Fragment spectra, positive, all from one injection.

Scan(spectrum_id="F1", precursor=286.1765, z="1+", msms={110.0713: (45, "C5H8N3+"), 116.0707: (959, "C5H10NO2+"), 120.0809: 59, 127.0866: (999, "C6H11N2O+"), 129.1022: 91, 132.1021: (62, "C6H14NO2+"), 143.1180: (408, "C7H15N2O+"), 155.0816: (950, "C7H11N2O2+"), 156.0851: 52, 171.1128: (89, "C8H15N2O2+"), 183.1493: (439, "C10H19N2O+"), 189.1235: (130, "C8H17N2O3+ loss of C5H7NO"), 211.1443: (143, "C11H19N2O2+ loss of C2H5NO2"), 229.1550: (309, "C11H21N2O3+ loss of C2H3NO"), 244.9511: 57, 268.1653: (49, "C13H22N3O3+ loss of H2O"), 269.1499: (58, "C13H21N2O4+ loss of NH3"), 286.1761: (453, "C13H24N3O4+ precursor")})
ID: C13H24N3O4+; most likely C13H23N3O4 as [M+H]+. No structure assigned. (p = 0.96). RT = 88 s.
Chance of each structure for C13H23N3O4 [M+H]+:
  Gly-Pro-Ile, CCC(C)C(NC(=O)C1CCCN1C(=O)CN)C(=O)O, p=0.20
  Gly-Pro-Leu, CC(C)CC(NC(=O)C1CCCN1C(=O)CN)C(=O)O, p=0.17
  something else, p=0.63

Scan(spectrum_id="F2", precursor=281.1134, z="1+", msms={120.0809: 999, 121.0842: 48, 166.0865: (845, "C9H12NO2+"), 167.0898: 43, 182.0814: 56, 189.1024: 78, 218.0815: 63, 235.1080: (930, "C12H15N2O3+ loss of CH2O2"), 236.1115: 70, 281.1135: (223, "C13H17N2O5+ precursor")})
ID: C13H16N2O5, [M+H]+: Asp-Phe or an isomer (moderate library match). NC(CC(=O)O)C(=O)NC(Cc1ccccc1)C(=O)O. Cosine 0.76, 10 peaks. RT = 74 s

Scan(spectrum_id="F3", precursor=271.1653, z="1+", msms={112.0758: (999, "C6H10NO+"), 112.1122: 31, 113.0792: 31, 129.1023: 87, 174.1127: (165, "C8H16NO3+ loss of C5H7NO"), 183.1130: (46, "C9H15N2O2+ loss of C4H8O2"), 225.1601: (125, "C12H21N2O2+ loss of CH2O2"), 240.1344: 67, 253.1548: (45, "C13H21N2O3+ loss of H2O"), 271.1655: (690, "C13H23N2O4+ precursor")})
ID: C13H23N2O4+; most likely C13H22N2O4 as [M+H]+. No structure assigned. Likely class: Carboxylic acids and derivatives. (p = 0.95). RT = 93 s

Scan(spectrum_id="F4", precursor=295.1654, z="1+", msms={102.0550: (64, "C4H8NO2+"), 120.0808: 555, 121.0841: 31, 136.0758: (82, "C8H10NO+"), 165.0547: (61, "C9H9O3+"), 166.0864: (999, "C9H12NO2+"), 167.0896: 56, 182.0813: (267, "C9H12NO3+"), 186.0914: (52, "C12H12NO+"), 231.1130: (859, "C13H15N2O2+ loss of C2H8O2"), 232.1165: 81, 249.1234: (47, "C13H17N2O3+ loss of C2H6O"), 259.1079: 60, 277.1184: 455, 278.1219: 46, 295.1652: (62, "C15H23N2O4+ precursor")})
ID: C15H23N2O4+; most likely C15H22N2O4 as [M+H]+. No structure assigned. (p = 0.97). RT = 66 s

Scan(spectrum_id="F5", precursor=261.1447, z="1+", msms={130.0500: (161, "C5H8NO3+"), 132.1019: (999, "C6H14NO2+"), 198.1125: (245, "C10H16NO3+ loss of CH5NO2"), 244.1181: (272, "C11H18NO5+ loss of NH3"), 261.1447: (241, "C11H21N2O5+ precursor")})
ID: The ion is C11H21N2O5+. May be an in-source fragment. (p = 1.00). RT = 74 s

Scan(spectrum_id="F6", precursor=632.3290, z="1+", msms={101.0710: (72, "C4H9N2O+"), 129.1023: 98, 173.0557: (77, "C6H9N2O4+"), 190.0824: (150, "C6H12N3O4+"), 228.1340: (82, "C10H18N3O3+"), 283.1039: (182, "C11H15N4O5+"), 301.1145: (999, "C11H17N4O6+"), 302.1181: 68, 354.1777: (77, "C15H24N5O5+"), 355.1615: 122, 372.1882: 290, 382.1722: 97, 383.1565: 157, 400.1831: 614, 401.1857: 78, 468.2456: 152, 485.2721: 152, 513.2675: (100, "C22H37N6O8+")})
ID: C26H46N7O11+; most likely C26H45N7O11 as [M+H]+. No structure assigned. (p = 0.91). RT = 97 s

Scan(spectrum_id="F7", precursor=261.1448, z="1+", msms={130.0500: (168, "C5H8NO3+"), 132.1018: (999, "C6H14NO2+"), 133.1050: 33, 198.1124: (249, "C10H16NO3+ loss of CH5NO2"), 244.1179: (284, "C11H18NO5+ loss of NH3"), 261.1445: (235, "C11H21N2O5+ precursor")})
ID: The ion is C11H21N2O5+. Likely class: Carboxylic acids and derivatives. May be an in-source fragment. (p = 1.00). RT = 69 s

Scan(spectrum_id="F8", precursor=362.1926, z="1+", msms={101.0710: 31, 102.0550: 33, 132.1020: (79, "C6H14NO2+"), 140.0706: (125, "C7H10NO2+"), 159.0766: 35, 168.0656: (121, "C8H10NO3+"), 170.0448: (50, "C7H8NO4+"), 185.0922: (137, "C8H13N2O3+"), 187.0714: 31, 197.1285: (46, "C10H17N2O2+"), 203.1026: (999, "C8H15N2O4+"), 204.1064: 43, 213.0871: (40, "C9H13N2O4+"), 231.0977: (646, "C9H15N2O5+"), 232.1013: 37, 243.1341: (137, "C11H19N2O4+")})
ID: C15H28N3O7+; most likely C15H27N3O7 as [M+H]+. No structure assigned. (p = 1.00). RT = 66 s

Scan(spectrum_id="F9", precursor=490.1919, z="1+", msms={120.0808: 448, 127.0866: 95, 129.1023: 186, 132.1019: (205, "C6H14NO2+"), 155.0816: 130, 162.0916: (158, "C10H12NO+"), 166.0864: (838, "C9H12NO2+"), 188.0707: (999, "C11H10NO2+"), 205.0973: 482, 208.0970: (401, "C11H14NO3+"), 211.1080: 92, 244.0969: (98, "C14H14NO3+"), 261.1447: 222, 263.0877: 104, 264.1234: (123, "C14H18NO4+"), 286.1763: 136, 292.1182: (461, "C15H18NO5+"), 310.1288: (565, "C15H20NO6+")})
ID: C21H32NO12+; most likely C21H31NO12 as [M+H]+. No structure assigned. (p = 0.97). RT = 64 s

Scan(spectrum_id="F10", precursor=286.1766, z="1+", msms={116.0707: 37, 127.0867: (999, "C6H11N2O+"), 128.0706: 35, 128.0900: 38, 129.1023: 37, 141.1023: 36, 144.0657: 30, 155.0817: (814, "C7H11N2O2+"), 156.0851: 37, 183.1494: (62, "C10H19N2O+"), 211.1079: (196, "C10H15N2O3+ loss of C3H9NO"), 229.1550: (315, "C11H21N2O3+ loss of C2H3NO"), 244.9512: 36, 269.1499: (58, "C13H21N2O4+ loss of NH3"), 286.1762: (167, "C13H24N3O4+ precursor")})
ID: C13H24N3O4+; most likely C13H23N3O4 as [M+H]+. No structure assigned. Likely class: Polypeptides. (p = 0.97). RT = 64 s.
Chance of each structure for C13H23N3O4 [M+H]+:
  Gly-Pro-Ile, CCC(C)C(NC(=O)C1CCCN1C(=O)CN)C(=O)O, p=0.20
  Gly-Pro-Leu, CC(C)CC(NC(=O)C1CCCN1C(=O)CN)C(=O)O, p=0.17
  something else, p=0.63

Scan(spectrum_id="F11", precursor=604.2853, z="1+", msms={129.1023: 821, 130.0501: (154, "C5H8NO3+"), 148.0605: (601, "C5H10NO4+"), 199.1806: (999, "C11H23N2O+"), 201.1234: (188, "C9H17N2O3+"), 217.0823: (203, "C8H13N2O5+"), 227.1755: (336, "C12H23N2O2+"), 229.1185: (493, "C10H17N2O4+"), 231.0615: (467, "C8H11N2O6+"), 245.0772: (353, "C9H13N2O6+"), 247.1193: (211, "C12H15N4O2+"), 263.0876: (891, "C9H15N2O7+"), 342.0941: (166, "C13H16N3O8+"), 342.2031: (189, "C16H28N3O5+"), 343.1967: 177, 360.1040: (275, "C13H18N3O9+"), 376.1693: 432, 378.1147: (662, "C13H20N3O10+")})
ID: C25H42N5O12+; most likely C25H41N5O12 as [M+H]+. No structure assigned. (p = 0.97). RT = 99 s

Scan(spectrum_id="F12", precursor=370.1972, z="1+", msms={101.0710: (52, "C4H9N2O+"), 110.0714: (68, "C5H8N3+"), 116.0706: (37, "C5H10NO2+"), 120.0808: 52, 129.1023: 75, 130.0500: (241, "C5H8NO3+"), 147.0765: (359, "C5H11N2O3+"), 166.0864: (35, "C9H12NO2+"), 195.1492: (35, "C11H19N2O+"), 197.1287: (151, "C10H17N2O2+"), 209.1285: (33, "C11H17N2O2+"), 221.1287: (100, "C12H17N2O2+"), 225.1236: (316, "C11H17N2O3+"), 253.1186: (109, "C12H17N2O4+"), 255.1343: (48, "C12H19N2O4+"), 271.1292: (77, "C12H19N2O5+ loss of C5H9NO"), 273.1447: (310, "C12H21N2O5+ loss of C5H7NO"), 370.1975: (999, "C17H28N3O6+ precursor")})
ID: C17H28N3O6+; most likely C17H27N3O6 as [M+H]+. No structure assigned. (p = 0.96). RT = 73 s

Scan(spectrum_id="F13", precursor=439.1643, z="1+", msms={102.0550: 33, 110.0714: 34, 115.0503: (94, "C4H7N2O2+"), 120.0809: 31, 129.1022: 41, 132.0809: (124, "C9H10N+"), 136.0758: 37, 148.0606: (76, "C5H10NO4+"), 149.0270: (49, "C5H9O3S+"), 166.0534: (999, "C5H12NO3S+"), 187.0867: (253, "C11H11N2O+"), 229.1186: (47, "C10H17N2O4+"), 246.1239: (547, "C13H16N3O2+"), 247.1082: 37, 247.1277: 45, 274.1189: (300, "C14H16N3O3+"), 335.1063: (47, "C16H19N2O4S+"), 352.1329: (69, "C16H22N3O4S+ loss of C3H5NO2")})
ID: C19H27N4O6S+; most likely C19H26N4O6S as [M+H]+. No structure assigned. (p = 0.92). RT = 84 s.
Chance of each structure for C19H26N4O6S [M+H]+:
  CS(=O)CCC(NC(=O)C(Cc1c[nH]c2ccccc12)NC(=O)C(N)CO)C(=O)O (in silico), p=0.17
  something else, p=0.83

Scan(spectrum_id="F14", precursor=332.1820, z="1+", msms={102.0551: (179, "C4H8NO2+"), 129.1023: 276, 132.1020: (388, "C6H14NO2+"), 155.0816: (372, "C7H11N2O2+"), 172.0969: (110, "C8H14NO3+"), 173.0923: (999, "C7H13N2O3+"), 175.1079: (91, "C7H15N2O3+"), 187.1079: (935, "C8H15N2O3+"), 187.1443: (184, "C9H19N2O2+"), 197.1284: (114, "C10H17N2O2+"), 201.0872: (648, "C8H13N2O4+"), 215.1030: (135, "C9H15N2O4+"), 215.1393: (203, "C10H19N2O3+"), 218.1250: 126, 219.1345: (187, "C9H19N2O4+"), 243.1343: (167, "C11H19N2O4+ loss of C3H7NO2"), 268.8915: 180, 288.2046: 79})
ID: C14H26N3O6+; most likely C14H25N3O6 as [M+H]+. No structure assigned. (p = 0.99). RT = 64 s

Scan(spectrum_id="F15", precursor=325.1396, z="1+", msms={120.0809: 120, 129.1022: 31, 131.0816: 64, 132.0656: (999, "C5H10NO3+"), 159.0767: (51, "C6H11N2O3+"), 166.0864: (173, "C9H12NO2+"), 279.1343: (100, "C14H19N2O4+ loss of CH2O2"), 325.1390: (67, "C15H21N2O6+ precursor")})
ID: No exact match. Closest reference: H-Thr-Phe-OH, CC(O)C(N)C(=O)NC(Cc1ccccc1)C(=O)O ([M+H]+ 267.1339), shifted by +58.0055 (+C2H2O2). So [M+H]+ of C15H20N2O6. The link is tentative. RT = 77 s

Scan(spectrum_id="F16", precursor=475.2397, z="1+", msms={129.1023: 58, 133.0608: (41, "C4H9N2O3+"), 134.0449: (143, "C4H8NO4+"), 147.0765: (64, "C5H11N2O3+"), 199.1806: (999, "C11H23N2O+"), 200.1843: 58, 201.1232: 31, 203.0663: (100, "C7H11N2O5+"), 227.1756: (197, "C12H23N2O2+"), 229.1184: (71, "C10H17N2O4+"), 231.0612: (53, "C8H11N2O6+"), 233.1499: (42, "C10H21N2O4+"), 244.0930: (63, "C9H14N3O5+"), 249.0720: (859, "C8H13N2O7+"), 250.0753: 36, 362.1562: (105, "C14H24N3O8+")})
ID: C20H35N4O9+; most likely C20H34N4O9 as [M+H]+. No structure assigned. (p = 0.99). RT = 74 s

Scan(spectrum_id="F17", precursor=413.2394, z="1+", msms={110.0714: (80, "C5H8N3+"), 126.0551: (121, "C6H8NO2+"), 129.1024: 87, 156.0770: (77, "C6H10N3O2+"), 171.1131: (90, "C8H15N2O2+"), 195.1130: (103, "C10H15N2O2+"), 199.1079: (226, "C9H15N2O3+"), 201.1239: (75, "C9H17N2O3+"), 203.1027: (121, "C8H15N2O4+"), 213.1232: (72, "C10H17N2O3+"), 219.1342: (169, "C9H19N2O4+"), 296.1608: (75, "C14H22N3O4+"), 314.1714: (205, "C14H24N3O5+ loss of C5H9NO"), 315.0958: 97, 316.1871: (628, "C14H26N3O5+ loss of C5H7NO"), 317.1906: 71, 395.2289: (61, "C19H31N4O5+ loss of H2O"), 413.2393: (999, "C19H33N4O6+ precursor")})
ID: C19H33N4O6+; most likely C19H32N4O6 as [M+H]+. No structure assigned. (p = 0.96). RT = 80 s.
Chance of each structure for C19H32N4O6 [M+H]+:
  CC(C)C(NC(=O)C(NC(=O)C1CCCN1C(=O)C1CCCN1)C(C)O)C(=O)O (in silico), p=0.20
  something else, p=0.80

Scan(spectrum_id="F18", precursor=281.1134, z="1+", msms={120.0809: 650, 121.0842: 36, 136.0619: 49, 162.0412: 44, 166.0864: (999, "C9H12NO2+ from *NC(Cc1ccccc1)C(=O)O"), 167.0897: 61, 175.0867: (224, "C10H11N2O+"), 200.0706: (325, "C12H10NO2+ loss of CH7NO3"), 217.0974: (80, "C12H13N2O2+ loss of CH2O2 + H2O"), 218.0814: (38, "C12H12NO3+ loss of CH5NO2"), 221.0923: (246, "C11H13N2O3+ from *C(N)C(=O)NC(Cc1ccccc1)C(=O)O"), 235.1079: (399, "C12H15N2O3+ loss of CH2O2"), 245.0922: (43, "C13H13N2O3+ loss of 2 H2O"), 246.0763: (266, "C13H12NO4+ loss of H2O + NH3"), 263.1028: (53, "C13H15N2O4+ loss of H2O"), 281.1133: (83, "C13H17N2O5+ precursor")})
ID: [M+H]+ of Asp-Phe (C13H16N2O5); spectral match. NC(CC(=O)O)C(=O)NC(Cc1ccccc1)C(=O)O A positional isomer or stereoisomer could give the same spectrum. RT = 63 s

Scan(spectrum_id="F19", precursor=332.1821, z="1+", msms={102.0549: (63, "C4H8NO2+"), 118.0863: (172, "C5H12NO2+"), 120.0809: 82, 129.1023: 140, 130.0499: (75, "C5H8NO3+"), 136.0757: (56, "C8H10NO+"), 147.1129: (58, "C6H15N2O2+"), 150.0585: 83, 169.0973: (285, "C8H13N2O2+"), 171.1494: (63, "C9H19N2O+"), 172.0970: (80, "C8H14NO3+"), 173.0923: (101, "C7H13N2O3+"), 187.1078: (999, "C8H15N2O3+"), 201.0870: (60, "C8H13N2O4+"), 215.1029: (719, "C9H15N2O4+"), 233.1134: (575, "C9H17N2O5+ loss of C5H9NO"), 235.1111: 81, 268.8917: 189})
ID: C14H26N3O6+; most likely C14H25N3O6 as [M+H]+. No structure assigned. (p = 0.97). RT = 75 s

Scan(spectrum_id="F20", precursor=261.1447, z="1+", msms={130.0500: (156, "C5H8NO3+"), 132.1019: (999, "C6H14NO2+"), 170.1176: 30, 198.1125: (276, "C10H16NO3+ loss of CH5NO2"), 244.1180: (285, "C11H18NO5+ loss of NH3"), 261.1446: (241, "C11H21N2O5+ precursor")})
ID: The ion is C11H21N2O5+. May be an in-source fragment. (p = 1.00). RT = 63 s

Scan(spectrum_id="F21", precursor=281.1135, z="1+", msms={120.0809: 746, 121.0842: 37, 136.0758: 87, 165.0548: 40, 166.0864: (999, "C9H12NO2+ from *NC(Cc1ccccc1)C(=O)O"), 167.0897: 65, 175.0867: (180, "C10H11N2O+"), 182.0813: 85, 200.0707: (290, "C12H10NO2+ loss of CH7NO3"), 217.0974: (66, "C12H13N2O2+ loss of CH2O2 + H2O"), 218.0814: (45, "C12H12NO3+ loss of CH5NO2"), 221.0923: (210, "C11H13N2O3+ from *C(N)C(=O)NC(Cc1ccccc1)C(=O)O"), 235.1079: (564, "C12H15N2O3+ loss of CH2O2"), 236.1116: 45, 245.0925: (37, "C13H13N2O3+ loss of 2 H2O"), 246.0763: (206, "C13H12NO4+ loss of H2O + NH3"), 263.1028: (43, "C13H15N2O4+ loss of H2O"), 281.1133: (107, "C13H17N2O5+ precursor")})
ID: C13H16N2O5, seen as [M+H]+. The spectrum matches Asp-Phe, NC(CC(=O)O)C(=O)NC(Cc1ccccc1)C(=O)O (MSI level 2). Isomers are not excluded. RT = 69 s

Scan(spectrum_id="F22", precursor=346.1980, z="1+", msms={102.0550: (75, "C4H8NO2+"), 118.0863: (65, "C5H12NO2+"), 129.1023: 35, 169.1337: (67, "C9H17N2O+"), 183.1130: (145, "C9H15N2O2+"), 199.1806: (999, "C11H23N2O+"), 200.1842: 49, 201.1235: (914, "C9H17N2O3+"), 202.1270: 44, 215.1393: (64, "C10H19N2O3+"), 227.1757: (211, "C12H23N2O2+"), 229.1186: (923, "C10H17N2O4+"), 230.1223: 55, 233.1135: (56, "C9H17N2O5+"), 233.1498: (78, "C10H21N2O4+"), 247.1290: (63, "C10H19N2O5+ loss of C5H9NO"), 328.2234: 31})
ID: C15H28N3O6+; most likely C15H27N3O6 as [M+H]+. No structure assigned. (p = 0.99). RT = 78 s.
Chance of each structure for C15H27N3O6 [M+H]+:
  Glu-Val-Val, CC(C)C(NC(=O)C(NC(=O)C(N)CCC(=O)O)C(C)C)C(=O)O, p=0.10
  Val-Glu-Val, CC(C)C(N)C(=O)NC(CCC(=O)O)C(=O)NC(C(=O)O)C(C)C, p=0.05
  something else, p=0.85

Scan(spectrum_id="F23", precursor=371.2295, z="1+", msms={102.0551: (47, "C4H8NO2+"), 127.0867: (510, "C6H11N2O+"), 129.1023: 365, 130.0500: (193, "C5H8NO3+"), 147.0765: (294, "C5H11N2O3+"), 155.0816: (999, "C7H11N2O2+"), 156.0851: 42, 169.1337: (64, "C9H17N2O+"), 195.1494: (41, "C11H19N2O+"), 197.1286: (160, "C10H17N2O2+"), 217.1551: (49, "C10H21N2O3+"), 222.1238: (67, "C11H16N3O2+"), 226.1552: (239, "C11H20N3O2+"), 240.1345: (323, "C11H18N3O3+"), 254.1501: (373, "C12H20N3O3+"), 258.1450: (118, "C11H20N3O4+"), 325.2243: 36, 371.2289: (231, "C17H31N4O5+ precursor")})
ID: C17H31N4O5+; most likely C17H30N4O5 as [M+H]+. No structure assigned. (p = 0.98). RT = 92 s

Scan(spectrum_id="F24", precursor=362.1923, z="1+", msms={102.0550: 31, 132.1020: (76, "C6H14NO2+"), 140.0707: (131, "C7H10NO2+"), 159.0766: 36, 168.0657: (122, "C8H10NO3+"), 170.0449: (47, "C7H8NO4+"), 185.0922: (134, "C8H13N2O3+"), 187.0715: 31, 187.1442: (76, "C9H19N2O2+"), 197.1286: (49, "C10H17N2O2+"), 203.1027: (999, "C8H15N2O4+"), 204.1064: 47, 213.0871: 39, 231.0978: (652, "C9H15N2O5+"), 232.1014: 36, 243.1342: (150, "C11H19N2O4+")})
ID: C15H28N3O7+; most likely C15H27N3O7 as [M+H]+. No structure assigned. (p = 1.00). RT = 60 s

Scan(spectrum_id="F25", precursor=429.2714, z="1+", msms={110.0714: (82, "C5H8N3+"), 129.1023: 157, 155.0816: (65, "C7H11N2O2+"), 169.1337: (475, "C9H17N2O+"), 183.1494: (450, "C10H19N2O+"), 187.1079: (104, "C8H15N2O3+"), 197.1286: (999, "C10H17N2O2+"), 211.1443: (761, "C11H19N2O2+"), 215.1393: (90, "C10H19N2O3+"), 229.1549: (176, "C11H21N2O3+"), 233.1498: (157, "C10H21N2O4+"), 245.1135: (114, "C10H17N2O5+"), 310.2129: (241, "C16H28N3O3+"), 312.1921: (137, "C15H26N3O4+"), 329.1823: (82, "C14H25N4O5+"), 330.2026: (847, "C15H28N3O5+ loss of C5H9NO"), 331.2063: 79, 429.2713: (335, "C20H37N4O6+ precursor")})
ID: The ion is C20H37N4O6+. (p = 0.99). RT = 94 s

Scan(spectrum_id="F26", precursor=489.2562, z="1+", msms={102.0550: (43, "C4H8NO2+"), 129.1024: 100, 130.0500: (49, "C5H8NO3+"), 148.0605: (404, "C5H10NO4+"), 197.1287: (121, "C10H17N2O2+"), 201.1236: (42, "C9H17N2O3+"), 215.1393: (555, "C10H19N2O3+"), 216.1428: 49, 225.1237: (121, "C11H17N2O3+"), 229.1185: (91, "C10H17N2O4+"), 243.1342: (579, "C11H19N2O4+"), 247.1291: (999, "C10H19N2O5+"), 248.1332: 58, 261.1237: (42, "C14H17N2O3+"), 261.1449: (50, "C11H21N2O5+"), 296.1971: (77, "C15H26N3O3+"), 324.1920: (98, "C16H26N3O4+"), 342.2027: (57, "C16H28N3O5+")})
ID: C21H37N4O9+; most likely C21H36N4O9 as [M+H]+. No structure assigned. (p = 1.00). RT = 87 s

Scan(spectrum_id="F27", precursor=548.2936, z="1+", msms={102.0551: (56, "C4H8NO2+"), 120.0657: 304, 129.1023: 60, 173.1286: (705, "C8H17N2O2+"), 174.1320: 36, 183.1129: (118, "C9H15N2O2+"), 188.0706: (58, "C11H10NO2+"), 201.1235: (999, "C9H17N2O3+"), 202.1271: 51, 211.1082: (64, "C10H15N2O3+"), 219.1342: (68, "C9H19N2O4+"), 229.1187: (242, "C10H17N2O4+"), 312.1557: (175, "C14H22N3O5+"), 330.1662: (879, "C14H24N3O6+"), 331.1697: 89, 348.1768: (69, "C14H26N3O7+"), 401.2409: (46, "C18H33N4O6+"), 429.2352: (76, "C19H33N4O7+")})
ID: C23H42N5O10+; most likely C23H41N5O10 as [M+H]+. No structure assigned. Likely class: Carboxylic acids and derivatives. (p = 1.00). RT = 68 s.
Chance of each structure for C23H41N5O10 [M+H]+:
  CC(C)C(NC(=O)C(CCC(=O)O)NC(=O)C(NC(=O)C(N)C(C)O)C(C)C)C(=O)NC(C(=O)O)C(C)O (in silico), p=0.11
  something else, p=0.89

Scan(spectrum_id="F28", precursor=376.1714, z="1+", msms={102.0551: (149, "C4H8NO2+"), 129.1023: 140, 130.0500: (114, "C5H8NO3+"), 132.1019: (173, "C6H14NO2+"), 181.0609: (206, "C8H9N2O3+"), 182.0451: (69, "C8H8NO4+"), 199.0714: (215, "C8H11N2O4+"), 199.1806: (78, "C11H23N2O+"), 200.1841: 104, 201.1235: (113, "C9H17N2O3+"), 217.0821: (999, "C8H13N2O5+"), 229.1548: (90, "C11H21N2O3+"), 233.1287: (137, "C13H17N2O2+"), 243.1342: (104, "C11H19N2O4+"), 245.0770: (407, "C9H13N2O6+"), 279.1342: (148, "C14H19N2O4+ loss of CH7NO4"), 312.1919: 130, 358.1806: 77})
ID: C15H26N3O8+; most likely C15H25N3O8 as [M+H]+. No structure assigned. (p = 0.93). RT = 66 s

Scan(spectrum_id="F29", precursor=291.1554, z="1+", msms={132.0656: (999, "C5H10NO3+"), 132.1019: (50, "C6H14NO2+"), 245.1498: (219, "C11H21N2O4+ loss of CH2O2"), 291.1552: (128, "C12H23N2O6+ precursor")})
ID: C12H23N2O6+; most likely C12H22N2O6 as [M+H]+. No structure assigned. (p = 0.99). RT = 100 s

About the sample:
Organism or sample type: Mycobacterium sp. YR708
Instrument: Q Exactive
Run details: material: culture supernatant; strain: Mycobacterium sp. YR708; extract: methanol-water (1:1); medium: R2A; method: C18 reverse phase, positive mode, Q Exactive
Study: Populus trees 153 microbial isolates
